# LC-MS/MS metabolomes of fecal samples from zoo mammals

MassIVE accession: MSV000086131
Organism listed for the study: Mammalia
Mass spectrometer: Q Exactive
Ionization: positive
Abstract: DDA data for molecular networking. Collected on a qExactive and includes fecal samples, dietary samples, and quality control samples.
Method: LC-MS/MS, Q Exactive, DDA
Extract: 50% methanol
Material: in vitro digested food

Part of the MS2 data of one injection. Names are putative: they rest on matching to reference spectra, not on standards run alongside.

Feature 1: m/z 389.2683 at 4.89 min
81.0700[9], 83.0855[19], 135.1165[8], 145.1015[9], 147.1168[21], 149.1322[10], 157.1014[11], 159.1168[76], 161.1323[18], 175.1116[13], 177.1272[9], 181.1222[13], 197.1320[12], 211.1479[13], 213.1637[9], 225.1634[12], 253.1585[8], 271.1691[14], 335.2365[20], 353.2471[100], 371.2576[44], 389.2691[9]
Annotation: Ion formula C24H37O4+; adduct and structure open. Likely class: Steroids and steroid derivatives.
Peaks:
  81.0700 = C6H9+
  83.0855 = C6H11+
  135.1165 = C10H15+
  145.1015 = C11H13+
  147.1168 = C11H15+
  149.1322 = C11H17+
  157.1014 = C12H13+
  159.1168 = C12H15+
  161.1323 = C12H17+
  175.1116 = C12H15O+
  177.1272 = C12H17O+
  181.1222 = C11H17O2+
  197.1320 = C15H17+
  211.1479 = C16H19+
  213.1637 = C16H21+
  225.1634 = C17H21+
  271.1691 = C18H23O2+
  335.2365 = C24H31O+
  353.2471 = C24H33O2+
  371.2576 = C24H35O3+
  389.2691 = precursor

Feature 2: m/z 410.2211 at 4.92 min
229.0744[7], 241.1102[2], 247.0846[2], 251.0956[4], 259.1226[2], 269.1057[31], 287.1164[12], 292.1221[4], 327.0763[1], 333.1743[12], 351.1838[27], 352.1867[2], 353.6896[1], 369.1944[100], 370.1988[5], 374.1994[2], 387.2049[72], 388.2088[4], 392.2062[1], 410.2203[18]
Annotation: No annotation.

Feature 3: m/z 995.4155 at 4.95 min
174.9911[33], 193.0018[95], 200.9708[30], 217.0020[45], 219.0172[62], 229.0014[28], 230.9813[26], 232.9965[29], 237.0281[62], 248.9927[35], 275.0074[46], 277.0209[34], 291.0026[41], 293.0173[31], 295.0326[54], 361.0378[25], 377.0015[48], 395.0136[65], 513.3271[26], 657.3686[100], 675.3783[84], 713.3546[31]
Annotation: No annotation.

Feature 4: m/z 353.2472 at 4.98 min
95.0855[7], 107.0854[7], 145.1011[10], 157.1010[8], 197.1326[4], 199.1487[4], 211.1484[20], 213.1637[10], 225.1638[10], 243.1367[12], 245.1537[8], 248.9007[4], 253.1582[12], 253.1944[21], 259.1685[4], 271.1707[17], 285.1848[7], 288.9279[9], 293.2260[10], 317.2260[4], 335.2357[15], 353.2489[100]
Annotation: Ion formula C24H33O2+; adduct and structure open. Likely class: Steroids and steroid derivatives.
Peaks:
  95.0855 = C7H11+
  107.0854 = C8H11+
  145.1011 = C11H13+
  157.1010 = C12H13+
  197.1326 = C15H17+
  199.1487 = C15H19+
  211.1484 = C16H19+
  213.1637 = C16H21+
  225.1638 = C17H21+
  245.1537 = C16H21O2+
  253.1582 = C18H21O+
  253.1944 = C19H25+
  259.1685 = C17H23O2+
  285.1848 = C19H25O2+
  293.2260 = C22H29+
  317.2260 = C24H29+
  353.2489 = precursor

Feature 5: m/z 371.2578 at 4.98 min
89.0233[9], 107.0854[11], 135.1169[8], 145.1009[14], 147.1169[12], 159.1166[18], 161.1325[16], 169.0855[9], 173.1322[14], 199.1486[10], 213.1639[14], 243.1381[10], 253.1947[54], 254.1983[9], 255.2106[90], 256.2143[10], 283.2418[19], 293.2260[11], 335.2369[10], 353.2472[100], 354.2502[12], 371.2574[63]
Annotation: Level 3: related to the [M+H-2H2O]+ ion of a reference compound, CC(C(O)CC(=O)O)C1CCC2C3C(O)CC4CC(O)CCC4(C)C3CCC12C, with -H2 (-2.0157 Da). That gives C24H35O3+. The link is tentative.
Peaks:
  107.0854 = C8H11+
  135.1169 = C10H15+
  145.1009 = C11H13+
  147.1169 = C11H15+
  159.1166 = C12H15+
  161.1325 = C12H17+
  169.0855 = C9H13O3+
  173.1322 = C13H17+
  199.1486 = C15H19+
  213.1639 = C16H21+
  243.1381 = C16H19O2+
  253.1947 = C19H25+
  255.2106 = C19H27+
  283.2418 = C21H31+
  293.2260 = C22H29+
  335.2369 = C24H31O+
  353.2472 = C24H33O2+
  371.2574 = precursor

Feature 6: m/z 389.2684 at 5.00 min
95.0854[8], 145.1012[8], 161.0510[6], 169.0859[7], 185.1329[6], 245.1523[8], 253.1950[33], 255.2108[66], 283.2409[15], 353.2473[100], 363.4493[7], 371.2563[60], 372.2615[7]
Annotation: Ion formula C24H37O4+; adduct and structure open. Likely class: Steroids and steroid derivatives.
Peaks:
  95.0854 = C7H11+
  145.1012 = C11H13+
  169.0859 = C9H13O3+
  185.1329 = C14H17+
  253.1950 = C19H25+
  255.2108 = C19H27+
  283.2409 = C21H31+
  353.2473 = C24H33O2+
Ranked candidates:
  3alpha,7alpha-Dihydroxy-22-oxo-5beta-cholan-24-oic Acid, CC(C(=O)CC(=O)O)C1CCC2C3C(O)CC4CC(O)CCC4(C)C3CCC12C as [M+H-H2O]+: 4%
  CC12CCC(O)CC1CCC1C2CCC2(C)C(C3=COC(=O)CC3)CCC12O as [M+H]+: 4%
  CC(C(=O)CC(=O)O)C1CCC2C3CC=C4CC(O)CCC4(C)C3CCC12C as [M+H]+ (in silico): 4%
  something else: 88%

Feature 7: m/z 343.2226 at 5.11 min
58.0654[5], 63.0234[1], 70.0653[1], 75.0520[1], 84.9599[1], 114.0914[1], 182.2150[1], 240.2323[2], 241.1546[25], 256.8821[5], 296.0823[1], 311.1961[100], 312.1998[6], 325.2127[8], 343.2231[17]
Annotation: Ion formula probably C17H31N2O5+.
Peaks:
  58.0654 = C3H8N+
  241.1546 = C12H21N2O3+
  311.1961 = C16H27N2O4+
  325.2127 = C17H29N2O4+
  343.2231 = precursor

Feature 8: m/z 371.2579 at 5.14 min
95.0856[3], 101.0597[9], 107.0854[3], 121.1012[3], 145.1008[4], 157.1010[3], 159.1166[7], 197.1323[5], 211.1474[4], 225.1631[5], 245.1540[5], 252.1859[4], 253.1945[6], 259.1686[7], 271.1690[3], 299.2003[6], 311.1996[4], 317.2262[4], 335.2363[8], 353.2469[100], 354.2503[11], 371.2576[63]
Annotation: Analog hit: Cygnocholic acid | CC(CCC(=O)O)C1CC(O)C2C3C(O)CC4CC(O)CCC4(C)C3CCC12C | [M+H-2H2O]+ | delta -2.0157 | -H2. Ion formula C24H35O3+. The formula is firmer than the structure.
Peaks:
  95.0856 = C7H11+
  107.0854 = C8H11+
  121.1012 = C9H13+
  145.1008 = C11H13+
  157.1010 = C12H13+
  159.1166 = C12H15+
  197.1323 = C15H17+
  211.1474 = C16H19+
  225.1631 = C17H21+
  245.1540 = C16H21O2+
  253.1945 = C19H25+
  259.1686 = C17H23O2+
  271.1690 = C18H23O2+
  299.2003 = C20H27O2+
  311.1996 = C21H27O2+
  317.2262 = C24H29+
  335.2363 = C24H31O+
  353.2469 = C24H33O2+
  371.2576 = precursor

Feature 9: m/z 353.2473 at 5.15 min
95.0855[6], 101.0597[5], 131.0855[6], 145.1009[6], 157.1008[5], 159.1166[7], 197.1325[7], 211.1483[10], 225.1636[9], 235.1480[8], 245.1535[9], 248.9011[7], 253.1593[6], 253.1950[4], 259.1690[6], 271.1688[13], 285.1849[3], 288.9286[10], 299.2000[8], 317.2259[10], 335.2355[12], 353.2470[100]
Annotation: Ion formula C24H33O2+; adduct and structure open.
Peaks:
  95.0855 = C7H11+
  101.0597 = C5H9O2+
  131.0855 = C10H11+
  145.1009 = C11H13+
  157.1008 = C12H13+
  159.1166 = C12H15+
  197.1325 = C15H17+
  211.1483 = C16H19+
  225.1636 = C17H21+
  235.1480 = C18H19+
  245.1535 = C16H21O2+
  253.1593 = C18H21O+
  253.1950 = C19H25+
  259.1690 = C17H23O2+
  271.1688 = C18H23O2+
  285.1849 = C19H25O2+
  299.2000 = C20H27O2+
  317.2259 = C24H29+
  353.2470 = precursor

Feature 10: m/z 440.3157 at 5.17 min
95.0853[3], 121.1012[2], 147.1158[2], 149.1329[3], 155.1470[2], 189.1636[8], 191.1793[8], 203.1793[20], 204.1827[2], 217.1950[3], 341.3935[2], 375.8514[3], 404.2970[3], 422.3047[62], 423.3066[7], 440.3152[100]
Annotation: Ion formula C28H42NO3+; adduct and structure open.
Peaks:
  95.0853 = C7H11+
  149.1329 = C11H17+
  189.1636 = C14H21+
  191.1793 = C14H23+
  203.1793 = C15H23+
  217.1950 = C16H25+
  422.3047 = C28H40NO2+
  440.3152 = precursor

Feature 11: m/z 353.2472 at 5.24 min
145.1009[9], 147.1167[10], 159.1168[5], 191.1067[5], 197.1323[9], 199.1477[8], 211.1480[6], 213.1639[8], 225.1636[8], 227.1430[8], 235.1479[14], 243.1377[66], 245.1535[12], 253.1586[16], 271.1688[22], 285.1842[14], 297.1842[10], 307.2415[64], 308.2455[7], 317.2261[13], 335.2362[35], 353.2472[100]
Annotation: Ion formula C24H33O2+; adduct and structure open. Likely class: Steroids and steroid derivatives.
Peaks:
  145.1009 = C11H13+
  147.1167 = C11H15+
  159.1168 = C12H15+
  191.1067 = C12H15O2+
  197.1323 = C15H17+
  199.1477 = C15H19+
  211.1480 = C16H19+
  213.1639 = C16H21+
  225.1636 = C17H21+
  227.1430 = C16H19O+
  235.1479 = C18H19+
  243.1377 = C16H19O2+
  245.1535 = C16H21O2+
  253.1586 = C18H21O+
  271.1688 = C18H23O2+
  285.1842 = C19H25O2+
  297.1842 = C20H25O2+
  307.2415 = C23H31+
  317.2261 = C24H29+
  335.2362 = C24H31O+
  353.2472 = precursor

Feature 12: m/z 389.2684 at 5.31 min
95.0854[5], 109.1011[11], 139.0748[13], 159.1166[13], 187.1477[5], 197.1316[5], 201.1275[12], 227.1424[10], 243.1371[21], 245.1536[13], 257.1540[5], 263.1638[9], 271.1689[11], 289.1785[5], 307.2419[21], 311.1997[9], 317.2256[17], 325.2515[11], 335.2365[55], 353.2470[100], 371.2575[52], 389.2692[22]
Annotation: Ion formula C24H37O4+; adduct and structure open. Likely class: Steroids and steroid derivatives.
Peaks:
  95.0854 = C7H11+
  109.1011 = C8H13+
  139.0748 = C8H11O2+
  159.1166 = C12H15+
  187.1477 = C14H19+
  197.1316 = C15H17+
  201.1275 = C14H17O+
  227.1424 = C16H19O+
  243.1371 = C16H19O2+
  245.1536 = C16H21O2+
  257.1540 = C17H21O2+
  263.1638 = C16H23O3+
  271.1689 = C18H23O2+
  307.2419 = C23H31+
  311.1997 = C21H27O2+
  317.2256 = C24H29+
  325.2515 = C23H33O+
  335.2365 = C24H31O+
  353.2470 = C24H33O2+
  371.2575 = C24H35O3+
  389.2692 = precursor

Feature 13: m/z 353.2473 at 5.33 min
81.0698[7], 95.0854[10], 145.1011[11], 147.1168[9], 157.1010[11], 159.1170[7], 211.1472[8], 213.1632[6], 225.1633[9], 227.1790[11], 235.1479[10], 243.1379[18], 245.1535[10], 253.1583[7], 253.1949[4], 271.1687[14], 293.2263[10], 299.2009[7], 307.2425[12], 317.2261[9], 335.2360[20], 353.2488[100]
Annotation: Ion formula C24H33O2+; adduct and structure open. Likely class: Steroids and steroid derivatives.
Peaks:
  81.0698 = C6H9+
  95.0854 = C7H11+
  145.1011 = C11H13+
  147.1168 = C11H15+
  157.1010 = C12H13+
  159.1170 = C12H15+
  211.1472 = C16H19+
  213.1632 = C16H21+
  225.1633 = C17H21+
  227.1790 = C17H23+
  235.1479 = C18H19+
  243.1379 = C16H19O2+
  245.1535 = C16H21O2+
  253.1583 = C18H21O+
  253.1949 = C19H25+
  271.1687 = C18H23O2+
  293.2263 = C22H29+
  299.2009 = C20H27O2+
  307.2425 = C23H31+
  317.2261 = C24H29+
  335.2360 = C24H31O+
  353.2488 = precursor

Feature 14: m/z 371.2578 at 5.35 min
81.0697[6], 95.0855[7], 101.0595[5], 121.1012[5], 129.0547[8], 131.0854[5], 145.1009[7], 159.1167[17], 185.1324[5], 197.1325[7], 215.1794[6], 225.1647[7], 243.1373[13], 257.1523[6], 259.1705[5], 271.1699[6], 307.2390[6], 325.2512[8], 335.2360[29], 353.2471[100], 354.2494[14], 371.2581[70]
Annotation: Ion formula C24H35O3+; adduct and structure open. Likely class: Steroids and steroid derivatives.
Peaks:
  81.0697 = C6H9+
  95.0855 = C7H11+
  101.0595 = C5H9O2+
  121.1012 = C9H13+
  129.0547 = C6H9O3+
  131.0854 = C10H11+
  145.1009 = C11H13+
  159.1167 = C12H15+
  185.1324 = C14H17+
  197.1325 = C15H17+
  215.1794 = C16H23+
  243.1373 = C16H19O2+
  271.1699 = C18H23O2+
  335.2360 = C24H31O+
  353.2471 = C24H33O2+
  371.2581 = precursor

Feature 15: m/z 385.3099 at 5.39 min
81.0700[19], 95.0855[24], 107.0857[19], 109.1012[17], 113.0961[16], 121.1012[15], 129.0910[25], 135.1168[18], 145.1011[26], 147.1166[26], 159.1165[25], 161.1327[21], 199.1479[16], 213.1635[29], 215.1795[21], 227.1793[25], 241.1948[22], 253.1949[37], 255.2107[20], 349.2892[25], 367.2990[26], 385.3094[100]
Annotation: Ion formula C26H41O2+; adduct and structure open. Likely class: Steroids and steroid derivatives.
Peaks:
  81.0700 = C6H9+
  95.0855 = C7H11+
  107.0857 = C8H11+
  109.1012 = C8H13+
  113.0961 = C7H13O+
  121.1012 = C9H13+
  129.0910 = C7H13O2+
  135.1168 = C10H15+
  145.1011 = C11H13+
  147.1166 = C11H15+
  159.1165 = C12H15+
  161.1327 = C12H17+
  199.1479 = C15H19+
  213.1635 = C16H21+
  215.1795 = C16H23+
  227.1793 = C17H23+
  241.1948 = C18H25+
  253.1949 = C19H25+
  255.2107 = C19H27+
  349.2892 = C26H37+
  367.2990 = C26H39O+
  385.3094 = precursor

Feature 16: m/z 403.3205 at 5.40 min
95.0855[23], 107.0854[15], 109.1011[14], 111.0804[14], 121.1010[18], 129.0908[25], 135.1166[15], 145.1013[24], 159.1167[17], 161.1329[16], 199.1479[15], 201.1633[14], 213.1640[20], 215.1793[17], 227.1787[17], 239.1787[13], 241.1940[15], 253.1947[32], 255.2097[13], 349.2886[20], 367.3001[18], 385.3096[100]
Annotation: Ion formula C26H43O3+; adduct and structure open. Likely class: Steroids and steroid derivatives.
Peaks:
  95.0855 = C7H11+
  107.0854 = C8H11+
  109.1011 = C8H13+
  111.0804 = C7H11O+
  121.1010 = C9H13+
  129.0908 = C7H13O2+
  135.1166 = C10H15+
  145.1013 = C11H13+
  159.1167 = C12H15+
  161.1329 = C12H17+
  199.1479 = C15H19+
  201.1633 = C15H21+
  213.1640 = C16H21+
  215.1793 = C16H23+
  227.1787 = C17H23+
  241.1940 = C18H25+
  255.2097 = C19H27+
  349.2886 = C26H37+
  367.3001 = C26H39O+
  385.3096 = C26H41O2+

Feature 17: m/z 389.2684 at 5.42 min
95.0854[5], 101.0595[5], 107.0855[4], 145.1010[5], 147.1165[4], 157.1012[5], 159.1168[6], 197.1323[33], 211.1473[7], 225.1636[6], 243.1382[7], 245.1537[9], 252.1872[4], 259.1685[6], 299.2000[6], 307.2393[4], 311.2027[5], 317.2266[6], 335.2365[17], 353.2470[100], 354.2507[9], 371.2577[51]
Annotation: 3alpha,6beta,7beta,12alpha-Tetrahydroxy-5beta-cholan-24-oic Acid, C24H40O6, [M+H-2H2O]+, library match (level 2). SMILES CC(CCC(=O)O)C1CCC2C3C(O)C(O)C4CC(O)CCC4(C)C3CC(O)C12C Ambiguous: 1beta-Hydroxycholic acid (CC(CCC(=O)O)C1CCC2C3C(O)CC4CC(O)CC(O)C4(C)C3CC(O)C12C) fits too. (Lipids and lipid-like molecules > Steroids and steroid derivatives).
Peaks:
  95.0854 = C7H11+
  107.0855 = C8H11+
  145.1010 = C11H13+
  147.1165 = C11H15+
  157.1012 = C12H13+
  159.1168 = C12H15+
  197.1323 = C15H17+
  211.1473 = C16H19+
  225.1636 = C17H21+
  245.1537 = C16H21O2+
  259.1685 = C17H23O2+
  299.2000 = C20H27O2+
  317.2266 = C24H29+
  335.2365 = C24H31O+
  353.2470 = C24H33O2+
  371.2577 = C24H35O3+

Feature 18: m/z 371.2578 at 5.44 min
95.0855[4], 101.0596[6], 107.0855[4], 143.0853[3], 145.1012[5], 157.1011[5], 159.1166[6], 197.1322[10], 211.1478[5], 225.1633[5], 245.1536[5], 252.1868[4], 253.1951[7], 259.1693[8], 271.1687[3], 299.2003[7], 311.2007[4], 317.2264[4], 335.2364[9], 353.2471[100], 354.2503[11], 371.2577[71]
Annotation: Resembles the [M+H-2H2O]+ spectrum of Cygnocholic acid (CC(CCC(=O)O)C1CC(O)C2C3C(O)CC4CC(O)CCC4(C)C3CCC12C, m/z 373.2737); the precursor differs by -H2. That gives C24H35O3+. The link is tentative. Possibly an in-source product of 17.
Peaks:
  95.0855 = C7H11+
  107.0855 = C8H11+
  143.0853 = C11H11+
  145.1012 = C11H13+
  157.1011 = C12H13+
  159.1166 = C12H15+
  197.1322 = C15H17+
  211.1478 = C16H19+
  225.1633 = C17H21+
  245.1536 = C16H21O2+
  253.1951 = C19H25+
  259.1693 = C17H23O2+
  271.1687 = C18H23O2+
  299.2003 = C20H27O2+
  311.2007 = C21H27O2+
  317.2264 = C24H29+
  335.2364 = C24H31O+
  353.2471 = C24H33O2+
  371.2577 = precursor

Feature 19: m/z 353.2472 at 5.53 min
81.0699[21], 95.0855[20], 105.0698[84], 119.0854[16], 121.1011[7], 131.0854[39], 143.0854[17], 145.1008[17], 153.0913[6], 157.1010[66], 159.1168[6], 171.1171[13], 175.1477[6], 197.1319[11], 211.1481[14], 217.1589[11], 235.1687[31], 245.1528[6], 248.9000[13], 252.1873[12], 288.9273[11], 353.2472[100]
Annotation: Ion formula C24H33O2+; adduct and structure open. Likely class: Steroids and steroid derivatives.
Peaks:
  81.0699 = C6H9+
  95.0855 = C7H11+
  105.0698 = C8H9+
  119.0854 = C9H11+
  121.1011 = C9H13+
  131.0854 = C10H11+
  143.0854 = C11H11+
  145.1008 = C11H13+
  153.0913 = C9H13O2+
  157.1010 = C12H13+
  159.1168 = C12H15+
  171.1171 = C13H15+
  175.1477 = C13H19+
  197.1319 = C15H17+
  211.1481 = C16H19+
  217.1589 = C15H21O+
  235.1687 = C15H23O2+
  245.1528 = C16H21O2+
  252.1873 = C19H24+•
  353.2472 = precursor

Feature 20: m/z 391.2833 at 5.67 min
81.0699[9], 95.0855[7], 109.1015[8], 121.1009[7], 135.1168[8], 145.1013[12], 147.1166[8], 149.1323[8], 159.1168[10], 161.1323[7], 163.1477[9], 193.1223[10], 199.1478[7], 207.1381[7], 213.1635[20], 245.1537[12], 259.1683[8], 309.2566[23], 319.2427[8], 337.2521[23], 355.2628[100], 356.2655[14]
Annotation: Ion formula C24H39O4+; adduct and structure open. Likely class: Steroids and steroid derivatives.
Peaks:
  81.0699 = C6H9+
  95.0855 = C7H11+
  109.1015 = C8H13+
  121.1009 = C9H13+
  135.1168 = C10H15+
  145.1013 = C11H13+
  147.1166 = C11H15+
  149.1323 = C11H17+
  159.1168 = C12H15+
  161.1323 = C12H17+
  163.1477 = C12H19+
  193.1223 = C12H17O2+
  199.1478 = C15H19+
  207.1381 = C13H19O2+
  213.1635 = C16H21+
  245.1537 = C16H21O2+
  259.1683 = C17H23O2+
  309.2566 = C23H33+
  319.2427 = C24H31+
  337.2521 = C24H33O+
  355.2628 = C24H35O2+

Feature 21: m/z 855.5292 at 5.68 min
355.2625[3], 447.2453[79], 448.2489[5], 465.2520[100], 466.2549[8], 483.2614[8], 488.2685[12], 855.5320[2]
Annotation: Not annotated.

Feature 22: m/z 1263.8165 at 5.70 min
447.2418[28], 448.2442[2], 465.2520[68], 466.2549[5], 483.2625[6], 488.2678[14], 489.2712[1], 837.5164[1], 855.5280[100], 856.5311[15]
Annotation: No confident match or formula.

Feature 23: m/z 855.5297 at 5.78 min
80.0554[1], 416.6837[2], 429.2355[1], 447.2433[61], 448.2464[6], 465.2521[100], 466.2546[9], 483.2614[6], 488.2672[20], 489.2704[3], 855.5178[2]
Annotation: Not annotated.

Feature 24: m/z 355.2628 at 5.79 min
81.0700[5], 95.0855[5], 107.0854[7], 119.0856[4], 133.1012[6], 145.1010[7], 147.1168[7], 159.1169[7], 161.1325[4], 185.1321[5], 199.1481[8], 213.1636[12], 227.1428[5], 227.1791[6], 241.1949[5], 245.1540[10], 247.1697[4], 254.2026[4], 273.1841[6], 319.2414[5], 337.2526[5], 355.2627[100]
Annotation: Ion formula C24H35O2+; adduct and structure open. Likely class: Steroids and steroid derivatives.
Peaks:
  81.0700 = C6H9+
  95.0855 = C7H11+
  107.0854 = C8H11+
  119.0856 = C9H11+
  133.1012 = C10H13+
  145.1010 = C11H13+
  147.1168 = C11H15+
  159.1169 = C12H15+
  161.1325 = C12H17+
  185.1321 = C14H17+
  199.1481 = C15H19+
  213.1636 = C16H21+
  227.1428 = C16H19O+
  227.1791 = C17H23+
  241.1949 = C18H25+
  245.1540 = C16H21O2+
  247.1697 = C16H23O2+
  254.2026 = C19H26+•
  273.1841 = C18H25O2+
  319.2414 = C24H31+
  337.2526 = C24H33O+
  355.2627 = precursor

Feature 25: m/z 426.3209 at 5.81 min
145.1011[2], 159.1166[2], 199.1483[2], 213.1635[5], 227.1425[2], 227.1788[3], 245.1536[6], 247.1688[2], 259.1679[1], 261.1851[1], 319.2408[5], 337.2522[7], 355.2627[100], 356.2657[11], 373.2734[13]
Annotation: C24H40O5, seen as [M+NH4]+. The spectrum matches cholic acid, C1CC(O)CC2CC(O)C3C(CC(O)C4(C)C(C(C)CCC(=O)O)CCC34)C12C (MSI level 2). Class: Steroids and steroid derivatives.
Peaks:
  213.1635 = C16H21+
  337.2522 = C24H33O+
  355.2627 = C24H35O2+
